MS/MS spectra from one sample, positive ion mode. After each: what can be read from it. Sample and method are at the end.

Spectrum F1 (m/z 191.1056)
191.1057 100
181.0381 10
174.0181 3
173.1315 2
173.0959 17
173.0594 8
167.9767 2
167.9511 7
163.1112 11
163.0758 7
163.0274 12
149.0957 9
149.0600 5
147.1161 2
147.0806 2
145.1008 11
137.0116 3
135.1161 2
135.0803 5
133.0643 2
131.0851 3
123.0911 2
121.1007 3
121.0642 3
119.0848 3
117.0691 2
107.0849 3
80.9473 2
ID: Composition C12H15O2+; not identified further. tR 3.8 min.

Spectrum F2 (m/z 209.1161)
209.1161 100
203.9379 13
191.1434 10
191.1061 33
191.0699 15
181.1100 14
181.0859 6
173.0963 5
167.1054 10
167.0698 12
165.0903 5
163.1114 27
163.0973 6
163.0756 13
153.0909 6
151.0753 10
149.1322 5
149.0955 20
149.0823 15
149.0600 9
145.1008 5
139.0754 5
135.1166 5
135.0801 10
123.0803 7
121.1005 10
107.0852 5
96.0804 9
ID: Composition C12H17O3+; not identified further. tR 3.9 min.

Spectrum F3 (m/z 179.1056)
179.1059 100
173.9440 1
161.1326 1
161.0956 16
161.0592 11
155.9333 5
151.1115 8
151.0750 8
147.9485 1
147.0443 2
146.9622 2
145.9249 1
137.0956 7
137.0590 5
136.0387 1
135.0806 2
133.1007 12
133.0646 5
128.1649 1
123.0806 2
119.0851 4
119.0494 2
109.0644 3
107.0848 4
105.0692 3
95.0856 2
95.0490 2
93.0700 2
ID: Composition C11H15O2+; not identified further. tR 4.0 min.

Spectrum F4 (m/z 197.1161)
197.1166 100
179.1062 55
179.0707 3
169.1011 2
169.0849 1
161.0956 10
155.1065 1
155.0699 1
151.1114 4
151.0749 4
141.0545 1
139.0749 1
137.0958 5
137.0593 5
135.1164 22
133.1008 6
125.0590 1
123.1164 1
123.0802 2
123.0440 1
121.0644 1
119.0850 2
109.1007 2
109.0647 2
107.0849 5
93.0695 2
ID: Tentative: Loliolide (C11H16O3, [M+H]+), CC1(C)CC(O)CC2(C)OC(=O)C=C12, or a close isomer. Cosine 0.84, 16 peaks. tR 4.0 min.

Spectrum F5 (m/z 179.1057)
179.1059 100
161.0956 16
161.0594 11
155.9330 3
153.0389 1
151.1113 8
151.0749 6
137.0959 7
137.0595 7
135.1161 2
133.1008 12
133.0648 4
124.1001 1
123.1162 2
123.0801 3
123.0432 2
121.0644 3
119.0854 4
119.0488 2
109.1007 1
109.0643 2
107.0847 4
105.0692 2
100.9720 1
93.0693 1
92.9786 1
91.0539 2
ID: Composition C11H15O2+; not identified further. Possibly an in-source product of F4. tR 4.0 min.

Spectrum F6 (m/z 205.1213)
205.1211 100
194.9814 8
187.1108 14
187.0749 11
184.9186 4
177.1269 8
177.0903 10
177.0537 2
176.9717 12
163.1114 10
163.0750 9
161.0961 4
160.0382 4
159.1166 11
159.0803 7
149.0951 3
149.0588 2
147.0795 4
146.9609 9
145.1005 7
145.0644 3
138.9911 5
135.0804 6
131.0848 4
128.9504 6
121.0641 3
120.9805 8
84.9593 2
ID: Composition C13H17O2+; not identified further. tR 4.0 min.

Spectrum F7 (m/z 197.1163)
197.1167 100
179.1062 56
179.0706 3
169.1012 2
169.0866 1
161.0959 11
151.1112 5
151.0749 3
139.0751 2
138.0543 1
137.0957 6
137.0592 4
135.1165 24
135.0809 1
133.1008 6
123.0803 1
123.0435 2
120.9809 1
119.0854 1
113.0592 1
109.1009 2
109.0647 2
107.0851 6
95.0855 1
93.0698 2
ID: Tentative: Loliolide (C11H16O3, [M+H]+), CC1(C)CC(O)CC2(C)OC(=O)C=C12, or a close isomer. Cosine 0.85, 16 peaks. tR 4.0 min.

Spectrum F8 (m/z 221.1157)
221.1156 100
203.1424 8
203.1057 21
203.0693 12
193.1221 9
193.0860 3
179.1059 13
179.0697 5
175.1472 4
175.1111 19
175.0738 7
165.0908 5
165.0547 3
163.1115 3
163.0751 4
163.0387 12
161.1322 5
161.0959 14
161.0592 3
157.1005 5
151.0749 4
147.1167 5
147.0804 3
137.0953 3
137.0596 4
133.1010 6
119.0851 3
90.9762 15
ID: Composition C13H17O3+; not identified further. tR 4.0 min.

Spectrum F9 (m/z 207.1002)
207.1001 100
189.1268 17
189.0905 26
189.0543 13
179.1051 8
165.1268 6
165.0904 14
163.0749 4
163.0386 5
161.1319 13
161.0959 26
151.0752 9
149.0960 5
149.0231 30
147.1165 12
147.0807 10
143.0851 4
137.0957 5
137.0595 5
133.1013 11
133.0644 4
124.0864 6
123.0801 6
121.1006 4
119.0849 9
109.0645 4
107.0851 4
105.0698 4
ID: Composition C12H15O3+; not identified further. tR 4.0 min.

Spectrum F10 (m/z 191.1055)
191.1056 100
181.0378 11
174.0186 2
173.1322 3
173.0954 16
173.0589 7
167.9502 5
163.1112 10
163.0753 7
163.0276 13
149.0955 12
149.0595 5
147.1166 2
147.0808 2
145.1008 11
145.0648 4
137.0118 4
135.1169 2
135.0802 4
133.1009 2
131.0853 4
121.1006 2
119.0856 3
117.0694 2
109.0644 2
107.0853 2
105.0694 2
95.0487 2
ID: Composition C12H15O2+; not identified further. tR 4.0 min.

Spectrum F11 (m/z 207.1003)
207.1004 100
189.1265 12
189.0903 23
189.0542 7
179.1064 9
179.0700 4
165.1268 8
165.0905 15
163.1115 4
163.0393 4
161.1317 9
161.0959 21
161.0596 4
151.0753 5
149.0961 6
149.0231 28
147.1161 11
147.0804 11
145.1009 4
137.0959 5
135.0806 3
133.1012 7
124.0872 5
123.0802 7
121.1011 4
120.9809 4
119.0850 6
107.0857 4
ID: Composition C12H15O3+; not identified further. tR 4.0 min.

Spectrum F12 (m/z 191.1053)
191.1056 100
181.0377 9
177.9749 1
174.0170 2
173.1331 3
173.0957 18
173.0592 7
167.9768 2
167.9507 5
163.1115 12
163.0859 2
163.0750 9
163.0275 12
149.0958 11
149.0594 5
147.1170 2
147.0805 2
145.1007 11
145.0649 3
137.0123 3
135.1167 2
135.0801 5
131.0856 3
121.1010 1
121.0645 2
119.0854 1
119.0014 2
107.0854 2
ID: Composition C12H15O2+; not identified further. tR 4.0 min.

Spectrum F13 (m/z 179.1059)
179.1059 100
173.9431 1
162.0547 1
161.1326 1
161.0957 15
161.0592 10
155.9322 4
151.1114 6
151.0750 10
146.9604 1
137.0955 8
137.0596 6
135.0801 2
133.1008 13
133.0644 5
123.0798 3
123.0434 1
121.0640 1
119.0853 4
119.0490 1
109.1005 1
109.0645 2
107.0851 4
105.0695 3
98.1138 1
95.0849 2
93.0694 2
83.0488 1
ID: Composition C11H15O2+; not identified further. tR 4.2 min.

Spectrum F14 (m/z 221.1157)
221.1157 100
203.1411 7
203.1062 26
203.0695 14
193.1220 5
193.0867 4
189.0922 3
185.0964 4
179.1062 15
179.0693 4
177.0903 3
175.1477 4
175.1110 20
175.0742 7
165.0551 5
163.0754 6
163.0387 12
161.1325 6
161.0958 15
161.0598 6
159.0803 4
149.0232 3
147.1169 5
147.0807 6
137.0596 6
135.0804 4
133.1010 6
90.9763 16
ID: Composition C13H17O3+; not identified further. tR 4.2 min.

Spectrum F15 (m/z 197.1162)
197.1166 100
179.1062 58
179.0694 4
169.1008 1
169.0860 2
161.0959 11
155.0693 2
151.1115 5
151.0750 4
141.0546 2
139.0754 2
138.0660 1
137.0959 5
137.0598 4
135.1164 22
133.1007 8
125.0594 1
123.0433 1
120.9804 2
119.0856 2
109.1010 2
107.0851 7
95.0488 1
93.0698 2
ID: [M+H]+, C11H16O3, CC1(C)CC(O)CC2(C)OC(=O)C=C12, Loliolide [level 2]. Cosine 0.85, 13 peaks. tR 4.2 min.

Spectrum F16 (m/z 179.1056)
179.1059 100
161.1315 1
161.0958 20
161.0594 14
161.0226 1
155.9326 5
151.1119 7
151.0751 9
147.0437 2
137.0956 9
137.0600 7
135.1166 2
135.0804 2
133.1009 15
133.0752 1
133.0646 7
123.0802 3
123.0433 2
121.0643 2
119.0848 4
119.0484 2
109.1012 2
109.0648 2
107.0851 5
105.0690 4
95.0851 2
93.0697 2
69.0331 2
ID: Composition C11H15O2+; not identified further. Co-elutes with F14, which gives this ion as a fragment: possibly formed in the source. tR 4.2 min.

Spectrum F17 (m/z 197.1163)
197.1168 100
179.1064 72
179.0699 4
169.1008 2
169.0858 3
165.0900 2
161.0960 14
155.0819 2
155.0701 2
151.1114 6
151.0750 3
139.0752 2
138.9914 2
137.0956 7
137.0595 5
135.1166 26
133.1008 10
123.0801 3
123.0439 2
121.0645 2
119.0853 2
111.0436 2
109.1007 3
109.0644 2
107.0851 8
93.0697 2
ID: [M+H]+ of Loliolide (C11H16O3); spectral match. CC1(C)CC(O)CC2(C)OC(=O)C=C12. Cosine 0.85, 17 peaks. tR 4.2 min.

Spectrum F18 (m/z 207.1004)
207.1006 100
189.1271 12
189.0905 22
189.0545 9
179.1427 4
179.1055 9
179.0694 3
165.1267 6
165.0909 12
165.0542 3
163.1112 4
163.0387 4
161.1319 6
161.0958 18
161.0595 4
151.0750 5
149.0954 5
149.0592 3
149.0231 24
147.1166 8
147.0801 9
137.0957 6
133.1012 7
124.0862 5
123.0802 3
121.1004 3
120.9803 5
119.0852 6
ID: Composition C12H15O3+; not identified further. tR 4.2 min.

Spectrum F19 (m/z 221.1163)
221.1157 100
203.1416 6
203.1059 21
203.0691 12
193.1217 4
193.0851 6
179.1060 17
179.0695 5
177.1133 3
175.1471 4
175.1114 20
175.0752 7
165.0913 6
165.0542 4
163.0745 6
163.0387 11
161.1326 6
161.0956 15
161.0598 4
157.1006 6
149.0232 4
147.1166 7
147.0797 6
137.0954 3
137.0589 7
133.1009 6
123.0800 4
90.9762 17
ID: Composition C13H17O3+; not identified further. tR 4.3 min.

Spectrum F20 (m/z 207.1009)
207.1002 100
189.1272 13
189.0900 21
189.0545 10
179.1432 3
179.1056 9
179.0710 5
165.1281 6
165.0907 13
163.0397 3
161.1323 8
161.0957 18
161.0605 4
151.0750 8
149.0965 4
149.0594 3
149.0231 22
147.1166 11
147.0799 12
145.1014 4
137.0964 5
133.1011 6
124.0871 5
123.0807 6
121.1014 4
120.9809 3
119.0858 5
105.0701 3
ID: Composition C12H15O3+; not identified further. tR 4.3 min.

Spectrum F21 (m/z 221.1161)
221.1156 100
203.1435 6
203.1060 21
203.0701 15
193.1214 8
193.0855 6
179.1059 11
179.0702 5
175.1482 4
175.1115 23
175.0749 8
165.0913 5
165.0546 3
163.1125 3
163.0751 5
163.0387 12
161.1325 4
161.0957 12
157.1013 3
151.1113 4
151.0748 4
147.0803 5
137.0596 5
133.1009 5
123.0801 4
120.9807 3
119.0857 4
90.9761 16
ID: Composition C13H17O3+; not identified further. tR 4.3 min.

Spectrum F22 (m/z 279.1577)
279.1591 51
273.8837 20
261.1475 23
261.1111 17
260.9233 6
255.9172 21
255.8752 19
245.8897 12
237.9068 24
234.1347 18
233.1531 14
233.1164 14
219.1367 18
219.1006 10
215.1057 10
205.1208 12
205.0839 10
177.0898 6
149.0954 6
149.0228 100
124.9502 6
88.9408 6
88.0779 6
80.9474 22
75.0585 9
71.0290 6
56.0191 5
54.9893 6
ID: Composition C16H23O4+; not identified further. tR 4.3 min.
Structure candidates for C16H22O4 [M+H]+, most likely first: Dibutyl phthalate, CCCCOC(=O)c1ccccc1C(=O)OCCCC, p=0.25; Octyl hydrogen phthalate, CCCCCCCCOC(=O)c1ccccc1C(=O)O, p=0.04; Diisobutyl phthalate, CC(C)COC(=O)c1ccccc1C(=O)OCC(C)C, p=0.04; Butyl isobutyl phthalate, CCCCOC(=O)c1ccccc1C(=O)OCC(C)C, p=0.04; other, p=0.63

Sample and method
Mass spectrometer: LTQ Orbitrap Elite
Study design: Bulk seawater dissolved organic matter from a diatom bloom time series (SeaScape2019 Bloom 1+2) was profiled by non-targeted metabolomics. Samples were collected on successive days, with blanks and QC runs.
Run details: run type: blank
Dataset: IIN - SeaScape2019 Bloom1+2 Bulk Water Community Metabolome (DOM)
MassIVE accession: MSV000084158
